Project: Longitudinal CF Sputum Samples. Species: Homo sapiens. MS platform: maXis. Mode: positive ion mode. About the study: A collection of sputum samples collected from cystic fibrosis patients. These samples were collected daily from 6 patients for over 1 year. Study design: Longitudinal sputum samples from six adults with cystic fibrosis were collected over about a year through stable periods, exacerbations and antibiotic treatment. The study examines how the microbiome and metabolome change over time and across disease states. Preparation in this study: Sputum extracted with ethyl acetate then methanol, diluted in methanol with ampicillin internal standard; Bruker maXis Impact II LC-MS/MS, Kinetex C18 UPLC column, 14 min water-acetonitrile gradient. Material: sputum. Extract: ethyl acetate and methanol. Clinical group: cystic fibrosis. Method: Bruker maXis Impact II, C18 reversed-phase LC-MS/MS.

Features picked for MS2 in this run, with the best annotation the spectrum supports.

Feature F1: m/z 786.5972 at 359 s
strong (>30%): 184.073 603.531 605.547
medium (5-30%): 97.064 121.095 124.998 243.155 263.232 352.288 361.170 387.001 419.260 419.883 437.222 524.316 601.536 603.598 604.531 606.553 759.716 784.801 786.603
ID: [M+H]+ of PC 36:2, C44H84NO8P (rule-based lipid annotation). Sum composition; the individual chains are not resolved.
Annotated peaks: 97.064: C6H9O+; 124.998: C2H6O4P+; 603.531: C39H71O4+; 604.531: C38H70NO4+; 605.547: C39H73O4+; 786.603: precursor

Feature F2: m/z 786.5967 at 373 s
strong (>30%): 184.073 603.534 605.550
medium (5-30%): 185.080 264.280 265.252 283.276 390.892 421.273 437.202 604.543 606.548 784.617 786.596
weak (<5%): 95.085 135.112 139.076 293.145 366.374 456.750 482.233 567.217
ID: Fragments are those of a phosphatidylcholine. Mass fits PC 36:2, C44H84NO8P, as [M+H]+. Only the total of carbons and double bonds is known.
Annotated peaks: 95.085: C7H11+; 139.076: C8H11O2+; 185.080: C9H13O4+; 265.252: C18H33O+; 366.374: C24H48NO+; 603.534: C39H71O4+; 605.550: C39H73O4+; 786.596: precursor

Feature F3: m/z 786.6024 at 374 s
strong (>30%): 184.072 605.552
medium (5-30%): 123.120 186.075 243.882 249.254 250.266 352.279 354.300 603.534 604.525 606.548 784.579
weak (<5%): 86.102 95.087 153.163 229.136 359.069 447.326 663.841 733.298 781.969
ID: Lipid: PC 36:2 (C44H84NO8P, [M+H]+).
Annotated peaks: 95.087: C7H11+; 153.163: C11H21+; 354.300: C21H40NO3+; 447.326: C24H48O5P+; 603.534: C39H71O4+; 605.552: C39H73O4+

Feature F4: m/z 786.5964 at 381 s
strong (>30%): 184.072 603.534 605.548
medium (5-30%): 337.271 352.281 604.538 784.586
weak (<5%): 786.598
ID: PC 36:2, C44H84NO8P, [M+H]+; phosphatidylcholine by its class-specific fragments.
Annotated peaks: 337.271: C21H37O3+; 352.281: C21H38NO3+; 603.534: C39H71O4+; 605.548: C39H73O4+; 786.598: precursor

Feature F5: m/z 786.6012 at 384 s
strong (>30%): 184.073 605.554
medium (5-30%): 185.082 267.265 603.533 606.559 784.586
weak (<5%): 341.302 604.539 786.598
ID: Composition C44H85NO8P+; not identified further. Class: Glycerophospholipids. (p = 0.98).
Annotated peaks: 185.082: C9H13O4+; 341.302: C21H41O3+; 603.533: C39H71O4+; 605.554: C39H73O4+; 786.598: precursor

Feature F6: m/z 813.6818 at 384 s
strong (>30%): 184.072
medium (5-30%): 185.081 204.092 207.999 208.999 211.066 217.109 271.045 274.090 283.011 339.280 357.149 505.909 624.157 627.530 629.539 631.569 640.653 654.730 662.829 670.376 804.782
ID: Lipid: SM 42:2;O2 (C47H93N2O6P, [M+H]+). Sum composition; the individual chains are not resolved.
Annotated peaks: 207.999: C5H7NO6P+; 208.999: C9H6O4P+

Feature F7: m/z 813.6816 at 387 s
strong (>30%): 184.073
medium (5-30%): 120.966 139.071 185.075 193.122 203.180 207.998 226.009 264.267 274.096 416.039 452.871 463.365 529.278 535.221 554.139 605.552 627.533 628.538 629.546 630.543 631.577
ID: Fragments are those of a sphingomyelin. Mass fits SM 42:2;O2, C47H93N2O6P, as [M+H]+. Sum composition; the individual chains are not resolved.
Annotated peaks: 193.122: C12H17O2+; 203.180: C15H23+; 264.267: C18H34N+; 463.365: C24H52N2O4P+; 628.538: C37H75NO4P+

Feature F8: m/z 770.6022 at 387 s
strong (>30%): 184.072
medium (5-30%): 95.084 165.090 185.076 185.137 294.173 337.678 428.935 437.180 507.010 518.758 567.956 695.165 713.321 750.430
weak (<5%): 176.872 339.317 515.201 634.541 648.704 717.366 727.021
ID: ether phosphatidylcholine; PC O-36:3; C44H84NO7P; [M+H]+. Only the total of carbons and double bonds is known.
Annotated peaks: 95.084: C7H11+; 165.090: C10H13O2+

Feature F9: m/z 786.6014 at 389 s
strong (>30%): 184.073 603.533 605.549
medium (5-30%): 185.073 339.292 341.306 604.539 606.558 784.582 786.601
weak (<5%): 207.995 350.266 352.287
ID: [M+H]+ of PC 36:2, C44H84NO8P (rule-based lipid annotation).
Annotated peaks: 603.533: C39H71O4+; 605.549: C39H73O4+; 786.601: precursor

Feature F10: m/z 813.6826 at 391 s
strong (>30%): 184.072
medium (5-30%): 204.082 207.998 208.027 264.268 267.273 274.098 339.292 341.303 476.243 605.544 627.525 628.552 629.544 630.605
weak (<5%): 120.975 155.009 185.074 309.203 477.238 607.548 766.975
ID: Fragments are those of a sphingomyelin. Mass fits SM 42:2;O2, C47H93N2O6P, as [M+H]+. Sum composition; the individual chains are not resolved.
Annotated peaks: 204.082: C15H10N+; 264.268: C18H34N+; 341.303: C21H41O3+; 607.548: C34H76N2O4P+

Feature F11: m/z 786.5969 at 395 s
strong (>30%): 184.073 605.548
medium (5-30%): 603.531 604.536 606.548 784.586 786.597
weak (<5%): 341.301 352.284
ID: [M+H]+ of PC 36:2, C44H84NO8P (rule-based lipid annotation). Sum composition; the individual chains are not resolved.
Annotated peaks: 352.284: C21H38NO3+; 603.531: C39H71O4+; 605.548: C39H73O4+; 786.597: precursor

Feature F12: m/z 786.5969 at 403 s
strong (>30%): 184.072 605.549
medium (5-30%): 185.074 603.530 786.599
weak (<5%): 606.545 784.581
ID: Lipid: PC 36:2 (C44H84NO8P, [M+H]+). Sum composition; the individual chains are not resolved.
Annotated peaks: 605.549: C39H73O4+; 606.545: C38H72NO4+; 786.599: precursor

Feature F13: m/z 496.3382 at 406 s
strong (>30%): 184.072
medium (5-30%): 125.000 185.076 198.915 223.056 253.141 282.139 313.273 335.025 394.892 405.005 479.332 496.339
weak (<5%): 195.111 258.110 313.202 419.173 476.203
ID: Composition C24H51NO7P+; not identified further. Class: Glycerophospholipids. (p = 0.99).
Annotated peaks: 125.000: C2H6O4P+; 253.141: C14H21O4+; 313.273: C19H37O3+; 496.339: precursor

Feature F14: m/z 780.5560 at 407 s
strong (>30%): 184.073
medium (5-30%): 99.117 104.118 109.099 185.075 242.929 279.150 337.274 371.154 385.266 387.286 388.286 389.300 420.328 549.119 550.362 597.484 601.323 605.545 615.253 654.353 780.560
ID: [M+H]+ of PC 36:5, C44H78NO8P (rule-based lipid annotation).
Annotated peaks: 99.117: C7H15+; 337.274: C21H37O3+; 387.286: C25H39O3+; 388.286: C24H38NO3+; 550.362: C31H53NO5P+; 780.560: precursor

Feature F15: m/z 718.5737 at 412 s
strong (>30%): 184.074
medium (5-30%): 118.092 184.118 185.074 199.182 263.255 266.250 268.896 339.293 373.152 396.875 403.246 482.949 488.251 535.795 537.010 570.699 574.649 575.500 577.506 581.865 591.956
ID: Level 3: PC O-32:1 | C40H80NO7P | [M+H]+.
Annotated peaks: 575.500: C37H67O4+

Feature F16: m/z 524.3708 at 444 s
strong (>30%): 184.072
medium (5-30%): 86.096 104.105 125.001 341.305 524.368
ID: Composition C26H55NO7P+; not identified further. Class: Glycerophospholipids. (p = 1.00).
Annotated peaks: 86.096: C5H12N+; 125.001: C2H6O4P+; 341.305: C21H41O3+; 524.368: precursor

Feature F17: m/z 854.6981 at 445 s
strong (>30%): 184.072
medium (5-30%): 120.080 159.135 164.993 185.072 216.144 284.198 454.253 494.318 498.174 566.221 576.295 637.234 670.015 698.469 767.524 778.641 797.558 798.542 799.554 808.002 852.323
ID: ether phosphatidylcholine; PC O-42:3; C50H96NO7P; [M+H]+. Only the total of carbons and double bonds is known.
Annotated peaks: 120.080: C8H10N+; 164.993: C4H6O5P+; 494.318: C24H49NO7P+; 778.641: C47H89NO5P+ loss of C3H8O2

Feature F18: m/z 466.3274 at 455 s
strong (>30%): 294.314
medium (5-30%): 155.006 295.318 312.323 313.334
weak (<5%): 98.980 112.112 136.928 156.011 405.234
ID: Likely formula C23H48NO6P ([M+H]+, ion C23H49NO6P+). Class: Glycerophospholipids. (p = 0.96).
Structure candidates for C23H48NO6P [M+H]+, most likely first: CCCCCCCCC=CCCCCCCCCNCCOP(=O)(O)OCC(O)CO (in silico) 9%; something else 91%
Annotated peaks: 112.112: C7H14N+; 294.314: C20H40N+; 312.323: C20H42NO+

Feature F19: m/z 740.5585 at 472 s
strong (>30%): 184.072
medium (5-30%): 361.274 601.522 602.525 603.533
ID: Lipid: PC O-34:4 (C42H78NO7P, [M+H]+).
Annotated peaks: 361.274: C23H37O3+; 601.522: C39H69O4+; 602.525: C35H73NO4P+; 603.533: C39H71O4+

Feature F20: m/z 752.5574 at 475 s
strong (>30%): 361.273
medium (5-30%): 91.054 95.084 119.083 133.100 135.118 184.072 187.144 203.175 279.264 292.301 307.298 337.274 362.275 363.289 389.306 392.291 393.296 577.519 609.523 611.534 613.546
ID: Composition C43H79NO7P+; not identified further. Class: Glycerophospholipids. (p = 0.99).
Annotated peaks: 91.054: C7H7+; 95.084: C7H11+; 133.100: C10H13+; 135.118: C10H15+; 292.301: C20H38N+; 307.298: C21H39O+; 337.274: C21H37O3+; 361.273: C23H37O3+; 363.289: C23H39O3+; 389.306: C25H41O3+; 577.519: C37H69O4+

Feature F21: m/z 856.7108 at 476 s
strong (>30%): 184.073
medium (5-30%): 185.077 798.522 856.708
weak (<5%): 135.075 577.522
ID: Level 3: PC O-42:2 | C50H98NO7P | [M+H]+. Sum composition; the individual chains are not resolved.
Annotated peaks: 577.522: C37H69O4+; 856.708: precursor

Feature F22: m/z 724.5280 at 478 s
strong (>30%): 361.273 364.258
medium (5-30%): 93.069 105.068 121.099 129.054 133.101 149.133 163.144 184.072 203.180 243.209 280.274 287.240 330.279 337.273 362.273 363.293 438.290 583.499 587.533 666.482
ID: Composition C41H75NO7P+; not identified further. Class: Glycerophospholipids. (p = 0.99).
Annotated peaks: 93.069: C7H9+; 105.068: C8H9+; 121.099: C9H13+; 129.054: C6H9O3+; 133.101: C10H13+; 149.133: C11H17+; 203.180: C15H23+; 243.209: C18H27+; 330.279: C22H36NO+; 337.273: C21H37O3+; 361.273: C23H37O3+; 364.258: C18H39NO4P+; 666.482: C38H69NO6P+ loss of C3H6O

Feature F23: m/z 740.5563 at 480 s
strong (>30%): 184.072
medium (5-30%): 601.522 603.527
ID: Likely formula C42H78NO7P ([M+H]+, ion C42H79NO7P+). Class: Glycerophospholipids. (p = 0.93).
Annotated peaks: 601.522: C39H69O4+

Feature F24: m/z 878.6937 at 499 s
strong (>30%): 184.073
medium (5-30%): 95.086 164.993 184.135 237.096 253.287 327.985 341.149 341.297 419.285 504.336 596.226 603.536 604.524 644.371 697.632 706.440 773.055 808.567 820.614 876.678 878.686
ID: [M+H]+ of PC O-44:5, C52H96NO7P (rule-based lipid annotation).
Annotated peaks: 95.086: C7H11+; 164.993: C4H6O5P+; 253.287: C18H37+; 341.149: C17H26O5P+; 603.536: C39H71O4+; 820.614: C48H87NO7P+ loss of C4H10

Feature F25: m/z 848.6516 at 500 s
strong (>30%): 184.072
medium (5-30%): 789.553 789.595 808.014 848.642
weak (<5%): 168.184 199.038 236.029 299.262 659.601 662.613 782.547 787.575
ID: Level 3: PC O-42:6 | C50H90NO7P | [M+H]+. Sum composition; the individual chains are not resolved.
Annotated peaks: 659.601: C43H79O4+; 848.642: precursor
